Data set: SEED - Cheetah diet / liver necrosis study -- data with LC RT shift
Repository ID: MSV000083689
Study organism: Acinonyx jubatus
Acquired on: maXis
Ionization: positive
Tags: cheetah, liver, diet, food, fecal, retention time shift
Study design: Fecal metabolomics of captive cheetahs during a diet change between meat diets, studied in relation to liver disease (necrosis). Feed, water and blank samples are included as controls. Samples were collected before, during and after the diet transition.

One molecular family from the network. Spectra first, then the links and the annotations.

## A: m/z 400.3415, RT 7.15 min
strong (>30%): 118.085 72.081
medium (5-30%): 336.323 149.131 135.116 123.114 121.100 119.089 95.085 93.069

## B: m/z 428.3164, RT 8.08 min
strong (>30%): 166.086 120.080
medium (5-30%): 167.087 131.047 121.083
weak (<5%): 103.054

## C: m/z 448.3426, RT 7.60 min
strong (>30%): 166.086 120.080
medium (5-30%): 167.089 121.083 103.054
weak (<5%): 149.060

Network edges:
B to C: +20.026, +H4O
A to C: +48.001, +C4

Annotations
B: Assigned ions: 166.086 C9H12NO2+, 120.080 C8H10N+, 103.054 C8H7+. [M+H]+ of FA 18:2 amide of phenylalanine, C27H41NO3; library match, given at the level the spectrum supports. (N-acyl amide)
C: Assigned ions: 166.086 C9H12NO2+, 120.080 C8H10N+, 103.054 C8H7+. Composition C27H46NO4+; not identified further. Class: Carboxylic acids and derivatives.
A: Level 3: related to the [M+H]+ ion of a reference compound, CC(C)C(NC(=O)CCC(C)C1CCC2C3CCC4CC(O)CCC4(C)C3CCC12C)C(=O)O, with -C6H4 (-76.0313 Da). 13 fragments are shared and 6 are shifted. So [M+H]+ of C23H45NO4. The formula is firmer than the structure.
